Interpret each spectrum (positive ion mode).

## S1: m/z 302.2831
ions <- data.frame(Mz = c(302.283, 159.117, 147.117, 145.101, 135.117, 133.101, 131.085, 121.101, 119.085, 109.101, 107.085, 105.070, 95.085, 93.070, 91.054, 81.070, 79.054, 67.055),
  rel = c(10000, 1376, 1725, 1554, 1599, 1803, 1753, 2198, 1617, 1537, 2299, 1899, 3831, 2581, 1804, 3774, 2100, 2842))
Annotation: Composition C21H36N+; not identified further. Eluted at 3.2 min.
Peak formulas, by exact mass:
- m/z 67.055 C5H7+
- m/z 79.054 C6H7+
- m/z 81.070 C6H9+
- m/z 91.054 C7H7+
- m/z 93.070 C7H9+
- m/z 95.085 C7H11+
- m/z 105.070 C8H9+
- m/z 107.085 C8H11+
- m/z 109.101 C8H13+
- m/z 119.085 C9H11+
- m/z 121.101 C9H13+
- m/z 131.085 C10H11+
- m/z 133.101 C10H13+
- m/z 135.117 C10H15+
- m/z 145.101 C11H13+
- m/z 147.117 C11H15+
- m/z 159.117 C12H15+
- m/z 302.283 C21H36N+ (precursor)

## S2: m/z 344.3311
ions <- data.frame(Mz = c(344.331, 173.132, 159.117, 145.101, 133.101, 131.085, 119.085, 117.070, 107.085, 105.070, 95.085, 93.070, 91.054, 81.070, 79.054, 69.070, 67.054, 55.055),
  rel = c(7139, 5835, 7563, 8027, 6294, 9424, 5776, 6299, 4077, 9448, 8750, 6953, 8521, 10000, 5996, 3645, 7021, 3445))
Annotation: Composition C24H42N+; not identified further. Eluted at 3.2 min.
Peak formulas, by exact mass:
- m/z 55.055 C4H7+
- m/z 67.054 C5H7+
- m/z 69.070 C5H9+
- m/z 79.054 C6H7+
- m/z 81.070 C6H9+
- m/z 91.054 C7H7+
- m/z 93.070 C7H9+
- m/z 95.085 C7H11+
- m/z 105.070 C8H9+
- m/z 107.085 C8H11+
- m/z 117.070 C9H9+
- m/z 119.085 C9H11+
- m/z 131.085 C10H11+
- m/z 133.101 C10H13+
- m/z 145.101 C11H13+
- m/z 159.117 C12H15+
- m/z 173.132 C13H17+
- m/z 344.331 C24H42N+ (precursor)

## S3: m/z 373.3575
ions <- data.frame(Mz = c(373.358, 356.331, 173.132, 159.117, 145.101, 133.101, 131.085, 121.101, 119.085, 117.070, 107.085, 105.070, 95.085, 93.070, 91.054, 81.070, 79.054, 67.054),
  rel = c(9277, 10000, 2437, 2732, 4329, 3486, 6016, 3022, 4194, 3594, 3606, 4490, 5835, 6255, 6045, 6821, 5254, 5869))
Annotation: Best ion formula, uncertain: C25H45N2+. Eluted at 3.2 min.
Peak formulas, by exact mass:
- m/z 67.054 C5H7+
- m/z 79.054 C6H7+
- m/z 81.070 C6H9+
- m/z 91.054 C7H7+
- m/z 93.070 C7H9+
- m/z 95.085 C7H11+
- m/z 105.070 C8H9+
- m/z 107.085 C8H11+
- m/z 117.070 C9H9+
- m/z 119.085 C9H11+
- m/z 121.101 C9H13+
- m/z 131.085 C10H11+
- m/z 133.101 C10H13+
- m/z 145.101 C11H13+
- m/z 159.117 C12H15+
- m/z 173.132 C13H17+
- m/z 356.331 C25H42N+
- m/z 373.358 C25H45N2+ (precursor)
Ranked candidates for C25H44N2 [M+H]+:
- 0.16 Kurchessine, CC(C1CCC2C3CC=C4CC(N(C)C)CCC4(C)C3CCC21C)N(C)C
- 0.84 not listed

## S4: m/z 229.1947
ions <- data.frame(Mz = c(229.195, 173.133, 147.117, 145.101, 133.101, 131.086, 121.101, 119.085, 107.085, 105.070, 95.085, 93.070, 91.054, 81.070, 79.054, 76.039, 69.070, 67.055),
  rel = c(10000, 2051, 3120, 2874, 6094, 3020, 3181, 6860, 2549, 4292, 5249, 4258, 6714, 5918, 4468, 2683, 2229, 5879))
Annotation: Composition C17H25+; not identified further. Eluted at 3.2 min.
Peak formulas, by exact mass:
- m/z 67.055 C5H7+
- m/z 69.070 C5H9+
- m/z 79.054 C6H7+
- m/z 81.070 C6H9+
- m/z 91.054 C7H7+
- m/z 93.070 C7H9+
- m/z 95.085 C7H11+
- m/z 105.070 C8H9+
- m/z 107.085 C8H11+
- m/z 119.085 C9H11+
- m/z 121.101 C9H13+
- m/z 131.086 C10H11+
- m/z 133.101 C10H13+
- m/z 145.101 C11H13+
- m/z 147.117 C11H15+
- m/z 173.133 C13H17+
- m/z 229.195 C17H25+ (precursor)

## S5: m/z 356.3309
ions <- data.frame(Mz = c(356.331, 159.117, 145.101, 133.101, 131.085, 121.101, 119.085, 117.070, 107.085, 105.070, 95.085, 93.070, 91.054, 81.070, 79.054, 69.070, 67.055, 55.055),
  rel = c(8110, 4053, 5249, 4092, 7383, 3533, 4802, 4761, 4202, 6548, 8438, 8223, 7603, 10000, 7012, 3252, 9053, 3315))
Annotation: Best ion formula, uncertain: C25H42N+. Co-elutes with S3, which gives this ion as a fragment: possibly formed in the source. Eluted at 3.2 min.
Peak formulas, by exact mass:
- m/z 55.055 C4H7+
- m/z 67.055 C5H7+
- m/z 69.070 C5H9+
- m/z 79.054 C6H7+
- m/z 81.070 C6H9+
- m/z 91.054 C7H7+
- m/z 93.070 C7H9+
- m/z 95.085 C7H11+
- m/z 105.070 C8H9+
- m/z 107.085 C8H11+
- m/z 117.070 C9H9+
- m/z 119.085 C9H11+
- m/z 121.101 C9H13+
- m/z 131.085 C10H11+
- m/z 133.101 C10H13+
- m/z 145.101 C11H13+
- m/z 159.117 C12H15+
- m/z 356.331 C25H42N+ (precursor)

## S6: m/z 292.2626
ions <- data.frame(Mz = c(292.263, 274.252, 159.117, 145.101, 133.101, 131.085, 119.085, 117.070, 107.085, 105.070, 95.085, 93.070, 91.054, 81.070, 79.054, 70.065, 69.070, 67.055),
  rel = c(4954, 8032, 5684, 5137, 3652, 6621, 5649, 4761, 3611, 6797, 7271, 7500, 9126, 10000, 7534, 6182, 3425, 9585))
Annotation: Composition C19H34NO+; not identified further. Eluted at 3.2 min.
Peak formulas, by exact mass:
- m/z 67.055 C5H7+
- m/z 69.070 C5H9+
- m/z 70.065 C4H8N+
- m/z 79.054 C6H7+
- m/z 81.070 C6H9+
- m/z 91.054 C7H7+
- m/z 93.070 C7H9+
- m/z 95.085 C7H11+
- m/z 105.070 C8H9+
- m/z 107.085 C8H11+
- m/z 117.070 C9H9+
- m/z 119.085 C9H11+
- m/z 131.085 C10H11+
- m/z 133.101 C10H13+
- m/z 145.101 C11H13+
- m/z 159.117 C12H15+
- m/z 274.252 C19H32N+
- m/z 292.263 C19H34NO+ (precursor)

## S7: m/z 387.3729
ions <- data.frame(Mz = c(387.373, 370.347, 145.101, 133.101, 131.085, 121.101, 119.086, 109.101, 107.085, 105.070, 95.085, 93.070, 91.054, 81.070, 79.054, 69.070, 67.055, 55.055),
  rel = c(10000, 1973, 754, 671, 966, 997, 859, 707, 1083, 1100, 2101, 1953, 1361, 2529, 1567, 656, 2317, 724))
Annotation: Ion C26H47N2+, likely [M+H]+ of C26H46N2; structure open. Eluted at 3.3 min.
Peak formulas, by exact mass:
- m/z 55.055 C4H7+
- m/z 67.055 C5H7+
- m/z 69.070 C5H9+
- m/z 79.054 C6H7+
- m/z 81.070 C6H9+
- m/z 91.054 C7H7+
- m/z 93.070 C7H9+
- m/z 95.085 C7H11+
- m/z 105.070 C8H9+
- m/z 107.085 C8H11+
- m/z 109.101 C8H13+
- m/z 119.086 C9H11+
- m/z 121.101 C9H13+
- m/z 131.085 C10H11+
- m/z 133.101 C10H13+
- m/z 145.101 C11H13+
- m/z 370.347 C26H44N+
- m/z 387.373 C26H47N2+ (precursor)
Ranked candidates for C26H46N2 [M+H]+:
- 0.13 NCCCCC=CCC=CCC=CCC=CCC=CCCCCCCCCN (in silico)
- 0.87 not listed

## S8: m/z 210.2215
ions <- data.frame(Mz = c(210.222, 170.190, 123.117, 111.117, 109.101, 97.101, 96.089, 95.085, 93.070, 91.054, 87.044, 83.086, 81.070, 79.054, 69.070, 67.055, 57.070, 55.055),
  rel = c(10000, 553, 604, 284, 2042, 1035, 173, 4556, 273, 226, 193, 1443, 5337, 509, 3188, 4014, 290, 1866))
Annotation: Ion C14H28N+, likely [M+H]+ of C14H27N; structure open. Eluted at 3.3 min.
Peak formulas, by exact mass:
- m/z 55.055 C4H7+
- m/z 57.070 C4H9+
- m/z 67.055 C5H7+
- m/z 69.070 C5H9+
- m/z 79.054 C6H7+
- m/z 81.070 C6H9+
- m/z 83.086 C6H11+
- m/z 93.070 C7H9+
- m/z 95.085 C7H11+
- m/z 97.101 C7H13+
- m/z 109.101 C8H13+
- m/z 111.117 C8H15+
- m/z 123.117 C9H15+
- m/z 170.190 C11H24N+
- m/z 210.222 C14H28N+ (precursor)
Ranked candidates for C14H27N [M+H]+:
- 0.12 C=CCCCCCCC=CCCCCN (in silico)
- 0.88 not listed

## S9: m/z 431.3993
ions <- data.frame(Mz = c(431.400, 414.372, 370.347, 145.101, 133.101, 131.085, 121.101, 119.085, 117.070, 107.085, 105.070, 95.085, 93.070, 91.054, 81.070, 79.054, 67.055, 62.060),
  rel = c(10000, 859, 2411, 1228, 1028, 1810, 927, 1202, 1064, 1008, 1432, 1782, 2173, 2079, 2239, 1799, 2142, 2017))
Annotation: Best ion formula, uncertain: C28H51N2O+. Eluted at 3.3 min.
Peak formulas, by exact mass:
- m/z 62.060 C2H8NO+
- m/z 67.055 C5H7+
- m/z 79.054 C6H7+
- m/z 81.070 C6H9+
- m/z 91.054 C7H7+
- m/z 93.070 C7H9+
- m/z 95.085 C7H11+
- m/z 105.070 C8H9+
- m/z 107.085 C8H11+
- m/z 117.070 C9H9+
- m/z 119.085 C9H11+
- m/z 121.101 C9H13+
- m/z 131.085 C10H11+
- m/z 133.101 C10H13+
- m/z 145.101 C11H13+
- m/z 370.347 C26H44N+
- m/z 414.372 C28H48NO+
- m/z 431.400 C28H51N2O+ (precursor)

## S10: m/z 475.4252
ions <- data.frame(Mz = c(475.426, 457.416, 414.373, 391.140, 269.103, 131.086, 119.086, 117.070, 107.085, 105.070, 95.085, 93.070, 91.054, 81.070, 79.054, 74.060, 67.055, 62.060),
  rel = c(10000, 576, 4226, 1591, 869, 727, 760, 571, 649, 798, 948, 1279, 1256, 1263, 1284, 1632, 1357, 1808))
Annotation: Level 4: C30H54N2O2 | [M+H]+. Eluted at 3.3 min.
Peak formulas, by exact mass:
- m/z 62.060 C2H8NO+
- m/z 67.055 C5H7+
- m/z 74.060 C3H8NO+
- m/z 79.054 C6H7+
- m/z 81.070 C6H9+
- m/z 91.054 C7H7+
- m/z 93.070 C7H9+
- m/z 95.085 C7H11+
- m/z 105.070 C8H9+
- m/z 107.085 C8H11+
- m/z 117.070 C9H9+
- m/z 119.086 C9H11+
- m/z 131.086 C10H11+
- m/z 414.373 C28H48NO+
- m/z 457.416 C30H53N2O+
- m/z 475.426 C30H55N2O2+ (precursor)

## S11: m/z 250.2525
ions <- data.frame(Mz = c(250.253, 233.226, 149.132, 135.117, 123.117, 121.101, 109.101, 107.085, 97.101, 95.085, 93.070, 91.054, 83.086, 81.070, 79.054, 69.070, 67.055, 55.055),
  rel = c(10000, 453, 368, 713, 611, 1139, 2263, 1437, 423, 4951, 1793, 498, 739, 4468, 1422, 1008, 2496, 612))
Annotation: Composition C17H32N+; not identified further. Eluted at 3.3 min.
Peak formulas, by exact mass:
- m/z 55.055 C4H7+
- m/z 67.055 C5H7+
- m/z 69.070 C5H9+
- m/z 79.054 C6H7+
- m/z 81.070 C6H9+
- m/z 83.086 C6H11+
- m/z 91.054 C7H7+
- m/z 93.070 C7H9+
- m/z 95.085 C7H11+
- m/z 97.101 C7H13+
- m/z 107.085 C8H11+
- m/z 109.101 C8H13+
- m/z 121.101 C9H13+
- m/z 123.117 C9H15+
- m/z 135.117 C10H15+
- m/z 149.132 C11H17+
- m/z 233.226 C17H29+
- m/z 250.253 C17H32N+ (precursor)

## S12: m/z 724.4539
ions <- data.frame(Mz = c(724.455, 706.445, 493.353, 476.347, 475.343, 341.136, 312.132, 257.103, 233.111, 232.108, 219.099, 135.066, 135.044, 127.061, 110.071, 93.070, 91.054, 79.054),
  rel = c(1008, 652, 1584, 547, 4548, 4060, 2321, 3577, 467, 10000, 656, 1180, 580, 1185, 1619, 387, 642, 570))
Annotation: Level 4: C39H58FN7O5 | [M+H]+. Eluted at 3.4 min.
Peak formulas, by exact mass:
- m/z 79.054 C6H7+
- m/z 91.054 C7H7+
- m/z 110.071 C5H8N3+
- m/z 127.061 C4H7N4O+
- m/z 135.044 C8H7O2+
- m/z 135.066 C6H7N4+
- m/z 257.103 C13H13N4O2+
- m/z 706.445 C39H57FN7O4+
- m/z 724.455 C39H59FN7O5+ (precursor)

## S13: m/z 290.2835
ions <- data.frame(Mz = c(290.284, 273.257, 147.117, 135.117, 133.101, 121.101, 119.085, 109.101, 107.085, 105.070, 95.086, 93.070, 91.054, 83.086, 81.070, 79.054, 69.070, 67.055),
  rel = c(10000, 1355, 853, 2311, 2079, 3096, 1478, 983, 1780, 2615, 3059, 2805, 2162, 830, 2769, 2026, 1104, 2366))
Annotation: Composition C20H36N+; not identified further. Eluted at 3.4 min.
Peak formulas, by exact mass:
- m/z 67.055 C5H7+
- m/z 69.070 C5H9+
- m/z 79.054 C6H7+
- m/z 81.070 C6H9+
- m/z 83.086 C6H11+
- m/z 91.054 C7H7+
- m/z 93.070 C7H9+
- m/z 95.086 C7H11+
- m/z 105.070 C8H9+
- m/z 107.085 C8H11+
- m/z 109.101 C8H13+
- m/z 119.085 C9H11+
- m/z 121.101 C9H13+
- m/z 133.101 C10H13+
- m/z 135.117 C10H15+
- m/z 147.117 C11H15+
- m/z 273.257 C20H33+
- m/z 290.284 C20H36N+ (precursor)

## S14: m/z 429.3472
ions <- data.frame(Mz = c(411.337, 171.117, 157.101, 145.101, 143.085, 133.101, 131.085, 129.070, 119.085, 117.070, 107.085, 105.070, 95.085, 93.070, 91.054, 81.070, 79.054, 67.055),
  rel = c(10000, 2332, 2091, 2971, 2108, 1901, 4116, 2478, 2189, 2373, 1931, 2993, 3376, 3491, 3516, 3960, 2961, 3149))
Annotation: Formula only (level 4): C27H44N2O2, [M+H]+. Eluted at 3.4 min.
Peak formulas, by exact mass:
- m/z 67.055 C5H7+
- m/z 79.054 C6H7+
- m/z 81.070 C6H9+
- m/z 91.054 C7H7+
- m/z 93.070 C7H9+
- m/z 95.085 C7H11+
- m/z 105.070 C8H9+
- m/z 107.085 C8H11+
- m/z 117.070 C9H9+
- m/z 119.085 C9H11+
- m/z 129.070 C10H9+
- m/z 131.085 C10H11+
- m/z 133.101 C10H13+
- m/z 143.085 C11H11+
- m/z 145.101 C11H13+
- m/z 157.101 C12H13+
- m/z 171.117 C13H15+
- m/z 411.337 C27H43N2O+

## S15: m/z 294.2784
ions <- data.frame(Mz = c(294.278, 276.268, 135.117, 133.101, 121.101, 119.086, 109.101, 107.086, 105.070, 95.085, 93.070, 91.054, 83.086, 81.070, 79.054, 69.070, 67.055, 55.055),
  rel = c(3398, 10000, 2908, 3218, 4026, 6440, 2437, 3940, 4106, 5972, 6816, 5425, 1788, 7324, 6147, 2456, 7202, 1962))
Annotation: Ion C19H36NO+, likely [M+H]+ of C19H35NO; structure open. Eluted at 3.4 min.
Peak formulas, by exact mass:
- m/z 55.055 C4H7+
- m/z 67.055 C5H7+
- m/z 69.070 C5H9+
- m/z 79.054 C6H7+
- m/z 81.070 C6H9+
- m/z 83.086 C6H11+
- m/z 91.054 C7H7+
- m/z 93.070 C7H9+
- m/z 95.085 C7H11+
- m/z 105.070 C8H9+
- m/z 107.086 C8H11+
- m/z 109.101 C8H13+
- m/z 119.086 C9H11+
- m/z 121.101 C9H13+
- m/z 133.101 C10H13+
- m/z 135.117 C10H15+
- m/z 276.268 C19H34N+
- m/z 294.278 C19H36NO+ (precursor)

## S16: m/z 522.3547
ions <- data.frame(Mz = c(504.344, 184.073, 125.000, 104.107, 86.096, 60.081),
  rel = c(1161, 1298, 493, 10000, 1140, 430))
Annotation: Composition C26H53NO7P+; not identified further. Likely class: Glycerophospholipids. Eluted at 3.5 min.
Peak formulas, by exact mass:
- m/z 60.081 C3H10N+
- m/z 86.096 C5H12N+
- m/z 104.107 C5H14NO+
- m/z 125.000 C2H6O4P+
- m/z 184.073 C5H15NO4P+
- m/z 504.344 C26H51NO6P+

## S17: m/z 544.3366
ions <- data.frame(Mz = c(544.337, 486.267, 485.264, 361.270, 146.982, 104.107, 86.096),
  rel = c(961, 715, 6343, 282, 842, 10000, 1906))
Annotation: Ion C26H52NNaO7P+, likely [M+Na]+ of C26H52NO7P; structure open. Likely class: Glycerophospholipids. Eluted at 3.5 min.
Peak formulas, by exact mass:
- m/z 86.096 C5H12N+
- m/z 104.107 C5H14NO+
- m/z 146.982 C2H5NaO4P+
- m/z 485.264 C23H43NaO7P+
- m/z 544.337 C26H52NNaO7P+ (precursor)

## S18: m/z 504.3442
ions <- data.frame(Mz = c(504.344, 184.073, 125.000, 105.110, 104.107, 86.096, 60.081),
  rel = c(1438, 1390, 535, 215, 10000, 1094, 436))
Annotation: Ion C26H51NO6P+, likely [M+H]+ of C26H50NO6P; structure open. Likely class: Glycerophospholipids. Eluted at 3.5 min.
Peak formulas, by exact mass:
- m/z 60.081 C3H10N+
- m/z 86.096 C5H12N+
- m/z 104.107 C5H14NO+
- m/z 125.000 C2H6O4P+
- m/z 184.073 C5H15NO4P+
- m/z 504.344 C26H51NO6P+ (precursor)

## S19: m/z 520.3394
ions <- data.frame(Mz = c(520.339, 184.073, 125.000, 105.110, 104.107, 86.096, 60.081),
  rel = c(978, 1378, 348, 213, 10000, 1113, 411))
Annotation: Composition C26H51NO7P+; not identified further. Likely class: Glycerophospholipids. Eluted at 3.5 min.
Peak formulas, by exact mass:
- m/z 60.081 C3H10N+
- m/z 86.096 C5H12N+
- m/z 104.107 C5H14NO+
- m/z 184.073 C5H15NO4P+
- m/z 520.339 C26H51NO7P+ (precursor)

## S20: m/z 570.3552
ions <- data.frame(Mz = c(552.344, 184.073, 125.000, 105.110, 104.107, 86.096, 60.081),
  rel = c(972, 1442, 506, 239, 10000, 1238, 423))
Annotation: Ion C30H53NO7P+, likely [M+H]+ of C30H52NO7P; structure open. Likely class: Glycerophospholipids. Eluted at 3.6 min.
Peak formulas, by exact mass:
- m/z 60.081 C3H10N+
- m/z 86.096 C5H12N+
- m/z 104.107 C5H14NO+
- m/z 125.000 C2H6O4P+
- m/z 184.073 C5H15NO4P+
- m/z 552.344 C30H51NO6P+

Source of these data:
Source given for the study: environmental samples
Mass spectrometer: Q Exactive
Preparation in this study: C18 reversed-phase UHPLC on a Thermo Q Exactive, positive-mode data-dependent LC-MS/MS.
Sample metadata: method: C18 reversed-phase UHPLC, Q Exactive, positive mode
Title: EMP 500 Metabolomics
Keywords: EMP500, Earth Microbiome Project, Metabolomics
